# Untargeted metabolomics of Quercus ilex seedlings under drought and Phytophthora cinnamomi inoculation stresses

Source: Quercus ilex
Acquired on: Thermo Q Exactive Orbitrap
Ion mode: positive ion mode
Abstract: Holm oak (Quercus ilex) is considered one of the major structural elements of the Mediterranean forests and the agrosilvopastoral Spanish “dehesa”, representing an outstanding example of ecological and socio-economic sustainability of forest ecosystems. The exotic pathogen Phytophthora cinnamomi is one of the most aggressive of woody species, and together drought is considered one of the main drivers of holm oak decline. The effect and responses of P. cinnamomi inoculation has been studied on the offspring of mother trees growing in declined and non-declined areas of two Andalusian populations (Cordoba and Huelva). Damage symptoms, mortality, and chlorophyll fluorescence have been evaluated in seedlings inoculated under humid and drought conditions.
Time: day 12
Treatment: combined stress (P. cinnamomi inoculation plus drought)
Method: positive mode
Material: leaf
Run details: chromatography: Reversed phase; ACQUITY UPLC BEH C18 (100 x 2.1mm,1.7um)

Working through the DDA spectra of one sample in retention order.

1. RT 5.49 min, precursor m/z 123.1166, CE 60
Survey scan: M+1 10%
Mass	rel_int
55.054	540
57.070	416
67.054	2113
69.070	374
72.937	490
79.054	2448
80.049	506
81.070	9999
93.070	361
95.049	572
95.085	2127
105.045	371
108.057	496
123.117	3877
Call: Ion formula C9H15+; adduct and structure open. Estimated probability 1.00.
Annotated peaks: 123.117 precursor | 95.085 C7H11+ (loss of C2H4) | 81.070 C6H9+ (loss of C3H6) | 79.054 C6H7+ (loss of C3H8) | 67.054 C5H7+ (loss of C4H8) | 57.070 C4H9+ (loss of C5H6) | 55.054 C4H7+ (loss of C5H8)

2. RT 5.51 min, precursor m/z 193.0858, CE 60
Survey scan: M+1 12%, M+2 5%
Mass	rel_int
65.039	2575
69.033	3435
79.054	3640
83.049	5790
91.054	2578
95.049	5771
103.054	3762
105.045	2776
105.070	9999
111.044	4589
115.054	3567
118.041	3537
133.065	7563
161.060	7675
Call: Ion formula C11H13O3+; adduct and structure open. Estimated probability 1.00.
Annotated peaks: 161.060 C10H9O2+ (loss of CH4O) | 133.065 C9H9O+ (loss of C2H4O2) | 118.041 C8H6O+• | 115.054 C9H7+ (loss of C2H6O3) | 111.044 C6H7O2+ (loss of C5H6O) | 105.070 C8H9+ (loss of C3H4O3) | 103.054 C8H7+ (loss of C3H6O3) | 95.049 C6H7O+ (loss of C5H6O2) | 91.054 C7H7+ (loss of C4H6O3) | 83.049 C5H7O+ (loss of C6H6O2) | 79.054 C6H7+ (loss of C5H6O3) | 69.033 C4H5O+ (loss of C7H8O2) | 65.039 C5H5+ (loss of C6H8O3)

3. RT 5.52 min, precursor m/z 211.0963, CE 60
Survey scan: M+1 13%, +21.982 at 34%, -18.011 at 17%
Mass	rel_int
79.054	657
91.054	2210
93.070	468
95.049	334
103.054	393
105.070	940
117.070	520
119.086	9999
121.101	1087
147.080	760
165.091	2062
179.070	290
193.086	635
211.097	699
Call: C11H15O4+; most likely C11H14O4 as [M+H]+. No structure assigned. Estimated probability 0.96.
Annotated peaks: 211.097 precursor | 193.086 C11H13O3+ (loss of H2O) | 165.091 C10H13O2+ (loss of CH2O2) | 147.080 C10H11O+ (loss of CH2O2 + H2O) | 121.101 C9H13+ (loss of C2H2O4) | 119.086 C9H11+ (loss of C2H4O4) | 117.070 C9H9+ (loss of C2H6O4) | 105.070 C8H9+ (loss of C3H6O4) | 93.070 C7H9+ (loss of C4H6O4) | 91.054 C7H7+ (loss of C4H8O4) | 79.054 C6H7+ (loss of C5H8O4)

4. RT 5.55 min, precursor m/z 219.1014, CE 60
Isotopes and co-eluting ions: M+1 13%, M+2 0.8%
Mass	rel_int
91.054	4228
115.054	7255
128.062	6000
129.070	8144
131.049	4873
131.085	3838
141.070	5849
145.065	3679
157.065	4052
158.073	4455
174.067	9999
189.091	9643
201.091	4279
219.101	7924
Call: Ion formula C13H15O3+; adduct and structure open. Estimated probability 1.00.
Annotated peaks: 219.101 precursor | 201.091 C13H13O2+ (loss of H2O) | 189.091 C12H13O2+ (loss of CH2O) | 174.067 C11H10O2+• | 158.073 C11H10O+• | 157.065 C11H9O+ (loss of C2H6O2) | 145.065 C10H9O+ (loss of C3H6O2) | 141.070 C11H9+ (loss of C2H6O3) | 131.085 C10H11+ (loss of C3H4O3) | 131.049 C9H7O+ (loss of C4H8O2) | 129.070 C10H9+ (loss of C3H6O3) | 128.062 C10H8+• | 115.054 C9H7+ (loss of C4H8O3) | 91.054 C7H7+ (loss of C6H8O3)

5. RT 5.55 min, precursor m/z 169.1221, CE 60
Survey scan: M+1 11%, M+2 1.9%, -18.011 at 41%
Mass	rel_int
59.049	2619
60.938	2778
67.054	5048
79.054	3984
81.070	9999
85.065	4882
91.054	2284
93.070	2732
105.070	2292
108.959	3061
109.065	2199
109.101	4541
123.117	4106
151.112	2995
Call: Ion formula C10H17O2+; adduct and structure open. Estimated probability 1.00.
Annotated peaks: 151.112 C10H15O+ (loss of H2O) | 123.117 C9H15+ (loss of CH2O2) | 109.101 C8H13+ (loss of C2H4O2) | 109.065 C7H9O+ (loss of C3H8O) | 105.070 C8H9+ (loss of C2H8O2) | 93.070 C7H9+ (loss of C3H8O2) | 91.054 C7H7+ (loss of C3H10O2) | 85.065 C5H9O+ (loss of C5H8O) | 81.070 C6H9+ (loss of C4H8O2) | 79.054 C6H7+ (loss of C4H10O2) | 67.054 C5H7+ (loss of C5H10O2) | 59.049 C3H7O+ (loss of C7H10O)
